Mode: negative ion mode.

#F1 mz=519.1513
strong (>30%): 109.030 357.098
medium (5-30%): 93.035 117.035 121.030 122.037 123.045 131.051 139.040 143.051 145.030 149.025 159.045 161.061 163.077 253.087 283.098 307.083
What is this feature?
Ion C25H27O12-, likely [M-H]- of C25H28O12; structure open. Confidence 0.99. CE 27.5.
Peak formulas, by exact mass: 93.035 C6H5O-; 109.030 C6H5O2-; 117.035 C8H5O-; 121.030 C7H5O2-; 123.045 C7H7O2-; 131.051 C9H7O-; 139.040 C7H7O3-; 143.051 C10H7O-; 145.030 C9H5O2-; 149.025 C8H5O3-; 159.045 C10H7O2-; 161.061 C10H9O2-; 163.077 C10H11O2-; 253.087 C16H13O3-; 283.098 C17H15O4-; 307.083 C15H15O7-; 357.098 C19H17O7- loss of C6H10O5

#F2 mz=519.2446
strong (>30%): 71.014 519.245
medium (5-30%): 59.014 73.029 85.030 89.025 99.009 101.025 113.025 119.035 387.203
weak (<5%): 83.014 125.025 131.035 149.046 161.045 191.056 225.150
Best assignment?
Ion formula C24H39O12-; adduct and structure open. Confidence 1.00. CE 27.5.
Peak formulas, by exact mass: 59.014 C2H3O2-; 71.014 C3H3O2-; 73.029 C3H5O2-; 83.014 C4H3O2-; 85.030 C4H5O2-; 89.025 C3H5O3-; 99.009 C4H3O3-; 101.025 C4H5O3-; 113.025 C5H5O3-; 119.035 C4H7O4-; 125.025 C6H5O3-; 131.035 C5H7O4-; 149.046 C5H9O5-; 161.045 C6H9O5-; 191.056 C7H11O6-; 225.150 C13H21O3-; 387.203 C19H31O8- loss of C5H8O4; 519.245 C24H39O12- precursor

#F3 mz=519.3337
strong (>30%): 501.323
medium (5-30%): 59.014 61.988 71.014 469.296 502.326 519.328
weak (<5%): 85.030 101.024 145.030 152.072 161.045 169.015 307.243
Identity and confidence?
Ion formula probably C30H47O7-. Confidence 0.51. CE 27.5.
Peak formulas, by exact mass: 59.014 C2H3O2-; 71.014 C3H3O2-; 469.296 C29H41O5- loss of CH6O2; 501.323 C30H45O6- loss of H2O; 519.328 C30H47O7- precursor

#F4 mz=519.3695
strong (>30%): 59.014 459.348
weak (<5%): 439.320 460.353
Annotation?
Ion formula C31H51O6-; adduct and structure open. Confidence 0.98. CE 27.5.
Peak formulas, by exact mass: 59.014 C2H3O2-; 459.348 C29H47O4- loss of C2H4O2

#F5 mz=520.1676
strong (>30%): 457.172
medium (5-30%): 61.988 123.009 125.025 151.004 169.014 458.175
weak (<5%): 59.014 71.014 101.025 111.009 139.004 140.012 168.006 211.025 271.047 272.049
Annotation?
Level 4: C21H30NO14-. CE 27.5.
Peak formulas, by exact mass: 125.025 C6H5O3-; 169.014 C7H5O5-

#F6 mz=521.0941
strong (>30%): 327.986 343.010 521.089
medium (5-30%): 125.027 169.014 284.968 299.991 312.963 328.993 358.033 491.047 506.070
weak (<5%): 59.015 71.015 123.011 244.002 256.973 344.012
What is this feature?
Unknown. CE 27.5.

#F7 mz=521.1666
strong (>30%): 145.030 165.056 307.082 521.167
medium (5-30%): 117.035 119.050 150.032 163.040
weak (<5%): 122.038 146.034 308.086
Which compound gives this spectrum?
Ion C25H29O12-, likely [M-H]- of C25H30O12; structure open. Confidence 0.99. CE 27.5.
Peak formulas, by exact mass: 117.035 C8H5O-; 119.050 C8H7O-; 145.030 C9H5O2-; 150.032 C8H6O3-•; 163.040 C9H7O3-; 165.056 C9H9O3-; 307.082 C15H15O7-; 521.167 C25H29O12- precursor

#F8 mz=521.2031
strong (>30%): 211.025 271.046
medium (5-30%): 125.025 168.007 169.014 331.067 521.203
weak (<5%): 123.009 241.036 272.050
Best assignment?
Ion C26H33O11-, likely [M-H]- of C26H34O11; structure open. Likely class: Fatty Acyls. Confidence 0.98. CE 27.5.
Structure candidates for C26H34O11 [M-H]-, most likely first: CC1=CC(=O)CC(C)(C)C1C=CC(C)OC1OC(COC(=O)c2cc(O)c(O)c(O)c2)C(O)C(O)C1O: 0.23; none of these: 0.77
Peak formulas, by exact mass: 125.025 C6H5O3-; 169.014 C7H5O5-; 211.025 C9H7O6-; 271.046 C11H11O8-; 331.067 C13H15O10- loss of C13H18O; 521.203 C26H33O11- precursor

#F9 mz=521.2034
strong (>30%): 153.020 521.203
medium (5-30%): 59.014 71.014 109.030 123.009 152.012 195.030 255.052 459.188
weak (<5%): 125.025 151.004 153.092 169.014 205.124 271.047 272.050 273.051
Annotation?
Ion C26H33O11-, likely [M-H]- of C26H34O11; structure open. Confidence 0.99. CE 27.5.
Peak formulas, by exact mass: 59.014 C2H3O2-; 71.014 C3H3O2-; 109.030 C6H5O2-; 125.025 C6H5O3-; 152.012 C7H4O4-•; 153.020 C7H5O4-; 153.092 C9H13O2-; 169.014 C7H5O5-; 195.030 C9H7O5-; 205.124 C13H17O2-; 255.052 C11H11O7-; 271.047 C11H11O8-; 521.203 C26H33O11- precursor

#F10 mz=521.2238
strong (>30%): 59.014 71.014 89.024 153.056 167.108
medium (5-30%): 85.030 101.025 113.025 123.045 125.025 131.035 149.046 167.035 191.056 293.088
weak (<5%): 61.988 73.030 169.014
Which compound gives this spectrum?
Ion formula C23H37O13-; adduct and structure open. Confidence 0.99. CE 27.5.
Peak formulas, by exact mass: 59.014 C2H3O2-; 71.014 C3H3O2-; 85.030 C4H5O2-; 89.024 C3H5O3-; 101.025 C4H5O3-; 113.025 C5H5O3-; 123.045 C7H7O2-; 125.025 C6H5O3-; 131.035 C5H7O4-; 149.046 C5H9O5-; 153.056 C8H9O3-; 167.035 C8H7O4-; 167.108 C10H15O2-; 169.014 C7H5O5-; 191.056 C7H11O6-; 293.088 C11H17O9-

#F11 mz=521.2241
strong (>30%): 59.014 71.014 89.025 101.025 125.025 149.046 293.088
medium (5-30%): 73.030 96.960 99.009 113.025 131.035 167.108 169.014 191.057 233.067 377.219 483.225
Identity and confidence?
Ion formula C23H37O13-; adduct and structure open. Confidence 0.99. CE 27.5.
Peak formulas, by exact mass: 59.014 C2H3O2-; 71.014 C3H3O2-; 73.030 C3H5O2-; 89.025 C3H5O3-; 99.009 C4H3O3-; 101.025 C4H5O3-; 113.025 C5H5O3-; 125.025 C6H5O3-; 131.035 C5H7O4-; 149.046 C5H9O5-; 167.108 C10H15O2-; 169.014 C7H5O5-; 191.057 C7H11O6-; 233.067 C9H13O7-; 293.088 C11H17O9-; 377.219 C18H33O8- loss of C5H4O5

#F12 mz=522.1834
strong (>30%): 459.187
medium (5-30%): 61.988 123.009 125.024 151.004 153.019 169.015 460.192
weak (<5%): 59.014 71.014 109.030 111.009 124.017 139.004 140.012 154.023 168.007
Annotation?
Level 4: C21H32NO14-. CE 27.5.
Peak formulas, by exact mass: 71.014 C3H3O2-; 125.024 C6H5O3-; 153.019 C7H5O4-; 169.015 C7H5O5-

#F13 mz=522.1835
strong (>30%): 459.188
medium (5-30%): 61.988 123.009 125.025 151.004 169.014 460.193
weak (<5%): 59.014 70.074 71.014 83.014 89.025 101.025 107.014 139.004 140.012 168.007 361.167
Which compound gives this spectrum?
Level 4: C21H32NO14-. CE 27.5.
Peak formulas, by exact mass: 59.014 C2H3O2-; 125.025 C6H5O3-; 169.014 C7H5O5-

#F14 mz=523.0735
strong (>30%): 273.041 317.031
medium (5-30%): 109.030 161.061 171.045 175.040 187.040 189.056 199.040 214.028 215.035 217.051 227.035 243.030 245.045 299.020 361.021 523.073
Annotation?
Ion formula probably C22H19O15-. Confidence 0.61. CE 27.5.
Peak formulas, by exact mass: 109.030 C6H5O2-; 161.061 C10H9O2-; 171.045 C11H7O2-; 175.040 C10H7O3-; 187.040 C11H7O3-; 189.056 C11H9O3-; 199.040 C12H7O3-; 215.035 C12H7O4-; 217.051 C12H9O4-; 227.035 C13H7O4-; 243.030 C13H7O5-; 245.045 C13H9O5-; 273.041 C14H9O6-; 317.031 C15H9O8-; 361.021 C16H9O10- loss of C6H10O5; 523.073 C22H19O15- precursor

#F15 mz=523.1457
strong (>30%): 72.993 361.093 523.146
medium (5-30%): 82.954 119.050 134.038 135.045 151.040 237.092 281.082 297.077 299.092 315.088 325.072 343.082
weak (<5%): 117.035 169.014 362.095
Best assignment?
Ion C24H27O13-, likely [M-H]- of C24H28O13; structure open. Confidence 0.82. CE 27.5.
Peak formulas, by exact mass: 72.993 C2HO3-; 117.035 C8H5O-; 119.050 C8H7O-; 135.045 C8H7O2-; 151.040 C8H7O3-; 169.014 C7H5O5-; 237.092 C16H13O2-; 281.082 C17H13O4-; 297.077 C17H13O5-; 299.092 C17H15O5-; 315.088 C17H15O6-; 325.072 C18H13O6- loss of C6H14O7; 343.082 C18H15O7- loss of C6H12O6; 361.093 C18H17O8- loss of C6H10O5; 523.146 C24H27O13- precursor

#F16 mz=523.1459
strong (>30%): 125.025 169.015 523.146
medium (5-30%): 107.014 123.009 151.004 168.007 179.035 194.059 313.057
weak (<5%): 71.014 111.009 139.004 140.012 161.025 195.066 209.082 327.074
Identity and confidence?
Ion C24H27O13-, likely [M-H]- of C24H28O13; structure open. Confidence 0.99. CE 27.5.
Structure candidates for C24H28O13 [M-H]-, most likely first: COc1cc(C=CCO)cc(OC)c1OC1OC(COC(=O)c2cc(O)c(O)c(O)c2)C(O)C(O)C1O (in silico): 0.13; none of these: 0.87
Peak formulas, by exact mass: 71.014 C3H3O2-; 111.009 C5H3O3-; 125.025 C6H5O3-; 161.025 C9H5O3-; 169.015 C7H5O5-; 179.035 C9H7O4-; 194.059 C10H10O4-•; 195.066 C10H11O4-; 209.082 C11H13O4-; 313.057 C13H13O9-; 327.074 C14H15O9- loss of C10H12O4; 523.146 C24H27O13- precursor

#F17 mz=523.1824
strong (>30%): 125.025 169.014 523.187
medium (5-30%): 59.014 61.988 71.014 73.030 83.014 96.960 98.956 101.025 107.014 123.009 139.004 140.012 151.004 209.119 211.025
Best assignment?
No confident match or formula. CE 27.5.

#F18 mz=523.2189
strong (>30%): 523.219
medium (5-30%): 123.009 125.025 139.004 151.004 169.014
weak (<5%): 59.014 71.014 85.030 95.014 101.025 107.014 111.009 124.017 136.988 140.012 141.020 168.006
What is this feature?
C26H36O11, [M-H]-, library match (level 2). SMILES CC1=CC(=O)CC(C)(C)C1CCC(C)OC1OC(COC(=O)c2cc(O)c(O)c(O)c2)C(O)C(O)C1O No standard was run, so an isomer is possible. Class: Lipids and lipid-like molecules > Fatty Acyls. CE 27.5.
Peak formulas, by exact mass: 59.014 C2H3O2-; 71.014 C3H3O2-; 85.030 C4H5O2-; 95.014 C5H3O2-; 101.025 C4H5O3-; 111.009 C5H3O3-; 125.025 C6H5O3-; 140.012 C6H4O4-•; 141.020 C6H5O4-; 168.006 C7H4O5-•; 169.014 C7H5O5-; 523.219 C26H35O11- precursor

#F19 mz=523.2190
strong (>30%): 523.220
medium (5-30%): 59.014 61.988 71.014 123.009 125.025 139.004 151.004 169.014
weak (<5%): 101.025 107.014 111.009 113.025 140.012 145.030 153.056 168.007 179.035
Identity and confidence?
Level 3: C26H36O11 | [M-H]- | C(=O)(OCC1OC(OC(C)CCC2C(C)=CC(=O)CC2(C)C)C(O)C(O)C1O)c1cc(O)c(O)c(O)c1 or isomer. Belongs to Lipids and lipid-like molecules / Fatty Acyls. CE 27.5.
Peak formulas, by exact mass: 59.014 C2H3O2-; 71.014 C3H3O2-; 101.025 C4H5O3-; 111.009 C5H3O3-; 113.025 C5H5O3-; 125.025 C6H5O3-; 140.012 C6H4O4-•; 168.007 C7H4O5-•; 169.014 C7H5O5-; 523.220 C26H35O11- precursor

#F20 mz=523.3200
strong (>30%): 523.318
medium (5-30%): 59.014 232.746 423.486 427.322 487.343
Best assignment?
Ion formula C30H48ClO5-; adduct and structure open. Confidence 0.97. CE 27.5.
Structure candidates for C30H48O5 [M+Cl]-, most likely first: Asiatic Acid, CC1CCC2(C(=O)O)CCC3(C)C(=CCC4C5(C)CC(O)C(O)C(C)(CO)C5CCC43C)C2C1C: 0.36; none of these: 0.64
Peak formulas, by exact mass: 59.014 C2H3O2-; 427.322 C28H43O3- loss of C2H5ClO2; 487.343 C30H47O5- loss of HCl; 523.318 C30H48ClO5- precursor

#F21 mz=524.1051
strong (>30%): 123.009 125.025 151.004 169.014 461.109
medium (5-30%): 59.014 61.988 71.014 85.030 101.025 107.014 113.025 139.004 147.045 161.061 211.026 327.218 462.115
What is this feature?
Ion formula probably C22H22NO14-. Confidence 0.59. CE 27.5.
Peak formulas, by exact mass: 59.014 C2H3O2-; 71.014 C3H3O2-; 85.030 C4H5O2-; 101.025 C4H5O3-; 113.025 C5H5O3-; 125.025 C6H5O3-; 147.045 C9H7O2-; 161.061 C10H9O2-; 169.014 C7H5O5-; 211.026 C9H7O6-

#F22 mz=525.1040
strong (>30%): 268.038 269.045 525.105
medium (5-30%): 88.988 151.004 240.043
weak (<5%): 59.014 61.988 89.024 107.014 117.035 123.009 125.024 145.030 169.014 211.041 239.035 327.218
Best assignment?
Ion formula probably C26H21O12-. Confidence 0.59. CE 27.5.
Peak formulas, by exact mass: 88.988 C2HO4-; 89.024 C3H5O3-; 268.038 C15H8O5-•; 269.045 C15H9O5-; 525.105 C26H21O12- precursor

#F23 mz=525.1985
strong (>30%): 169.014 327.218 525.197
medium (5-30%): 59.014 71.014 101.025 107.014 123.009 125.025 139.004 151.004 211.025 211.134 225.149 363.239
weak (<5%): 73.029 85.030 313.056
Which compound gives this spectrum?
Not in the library, but it fragments like Eucalmaidin B (CC(C)(O)C1CC=C(C(=O)OCC2OC(Oc3c(O)cc(C(=O)O)cc3O)C(O)C(O)C2O)CC1) offset by +28.0313 = +C2H4. Formula C25H34O12, [M-H]-. The formula is firmer than the structure. CE 27.5.
Peak formulas, by exact mass: 59.014 C2H3O2-; 71.014 C3H3O2-; 73.029 C3H5O2-; 85.030 C4H5O2-; 101.025 C4H5O3-; 125.025 C6H5O3-; 169.014 C7H5O5-; 211.025 C9H7O6-; 211.134 C12H19O3-; 225.149 C13H21O3-; 313.056 C13H13O9-; 525.197 C25H33O12- precursor

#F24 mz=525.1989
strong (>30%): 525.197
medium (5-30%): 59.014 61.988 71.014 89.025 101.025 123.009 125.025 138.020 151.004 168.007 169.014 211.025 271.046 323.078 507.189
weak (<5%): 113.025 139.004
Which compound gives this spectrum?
Ion formula C25H33O12-; adduct and structure open. Confidence 1.00. CE 27.5.
Peak formulas, by exact mass: 59.014 C2H3O2-; 71.014 C3H3O2-; 89.025 C3H5O3-; 101.025 C4H5O3-; 113.025 C5H5O3-; 125.025 C6H5O3-; 168.007 C7H4O5-•; 169.014 C7H5O5-; 211.025 C9H7O6-; 271.046 C11H11O8-; 323.078 C15H15O8-; 507.189 C25H31O11- loss of H2O; 525.197 C25H33O12- precursor

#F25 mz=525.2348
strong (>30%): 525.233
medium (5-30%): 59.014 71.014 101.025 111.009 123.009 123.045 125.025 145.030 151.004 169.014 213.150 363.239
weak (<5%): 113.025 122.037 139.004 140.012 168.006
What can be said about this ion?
Ion formula C26H37O11-; adduct and structure open. Confidence 0.93. CE 27.5.
Peak formulas, by exact mass: 59.014 C2H3O2-; 71.014 C3H3O2-; 101.025 C4H5O3-; 111.009 C5H3O3-; 113.025 C5H5O3-; 122.037 C7H6O2-•; 123.045 C7H7O2-; 125.025 C6H5O3-; 140.012 C6H4O4-•; 145.030 C9H5O2-; 168.006 C7H4O5-•; 169.014 C7H5O5-; 213.150 C12H21O3-; 525.233 C26H37O11- precursor

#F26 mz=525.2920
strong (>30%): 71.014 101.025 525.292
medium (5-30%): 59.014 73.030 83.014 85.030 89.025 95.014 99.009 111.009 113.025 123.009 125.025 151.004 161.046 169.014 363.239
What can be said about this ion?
Ion formula C24H45O12-; adduct and structure open. Confidence 1.00. CE 27.5.
Peak formulas, by exact mass: 59.014 C2H3O2-; 71.014 C3H3O2-; 73.030 C3H5O2-; 83.014 C4H3O2-; 85.030 C4H5O2-; 89.025 C3H5O3-; 95.014 C5H3O2-; 99.009 C4H3O3-; 101.025 C4H5O3-; 111.009 C5H3O3-; 113.025 C5H5O3-; 125.025 C6H5O3-; 161.046 C6H9O5-; 169.014 C7H5O5-; 363.239 C18H35O7- loss of C6H10O5; 525.292 C24H45O12- precursor

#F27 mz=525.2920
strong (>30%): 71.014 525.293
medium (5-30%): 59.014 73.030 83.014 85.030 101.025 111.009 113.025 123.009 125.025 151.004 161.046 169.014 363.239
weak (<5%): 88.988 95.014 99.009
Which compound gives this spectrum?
Ion formula C24H45O12-; adduct and structure open. Confidence 1.00. CE 27.5.
Peak formulas, by exact mass: 59.014 C2H3O2-; 71.014 C3H3O2-; 73.030 C3H5O2-; 83.014 C4H3O2-; 85.030 C4H5O2-; 88.988 C2HO4-; 95.014 C5H3O2-; 99.009 C4H3O3-; 101.025 C4H5O3-; 111.009 C5H3O3-; 113.025 C5H5O3-; 125.025 C6H5O3-; 161.046 C6H9O5-; 169.014 C7H5O5-; 363.239 C18H35O7- loss of C6H10O5; 525.293 C24H45O12- precursor

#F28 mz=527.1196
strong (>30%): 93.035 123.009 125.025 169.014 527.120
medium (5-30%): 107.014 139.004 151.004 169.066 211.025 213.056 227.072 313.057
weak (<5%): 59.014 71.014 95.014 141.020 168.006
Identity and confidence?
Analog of Resveratrol 4'-(6-galloylglucoside) (O=C(OCC1OC(Oc2ccc(C=Cc3cc(O)cc(O)c3)cc2)C(O)C(O)C1O)c1cc(O)c(O)c(O)c1); mass difference -14.0157, -CH2. Ion C26H23O12-, neutral C26H24O12. The formula is firmer than the structure. CE 27.5.
Peak formulas, by exact mass: 59.014 C2H3O2-; 71.014 C3H3O2-; 95.014 C5H3O2-; 125.025 C6H5O3-; 141.020 C6H5O4-; 169.014 C7H5O5-; 169.066 C12H9O-; 211.025 C9H7O6-; 213.056 C13H9O3-; 227.072 C14H11O3-; 313.057 C13H13O9-; 527.120 C26H23O12- precursor

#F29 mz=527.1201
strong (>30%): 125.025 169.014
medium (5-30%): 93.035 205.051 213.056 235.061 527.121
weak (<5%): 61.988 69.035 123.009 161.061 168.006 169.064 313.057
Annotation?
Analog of Resveratrol 4'-(6-galloylglucoside) (O=C(OCC1OC(Oc2ccc(C=Cc3cc(O)cc(O)c3)cc2)C(O)C(O)C1O)c1cc(O)c(O)c(O)c1); mass difference -14.0157, -CH2. Ion C26H23O12-, neutral C26H24O12. The scaffold is a hypothesis. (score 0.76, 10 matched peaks). CE 27.5.
Peak formulas, by exact mass: 69.035 C4H5O-; 125.025 C6H5O3-; 169.014 C7H5O5-; 213.056 C13H9O3-; 313.057 C13H13O9-; 527.121 C26H23O12- precursor

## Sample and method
Organism listed for the study: Punica granatum
Acquired on: Q Exactive
Dataset: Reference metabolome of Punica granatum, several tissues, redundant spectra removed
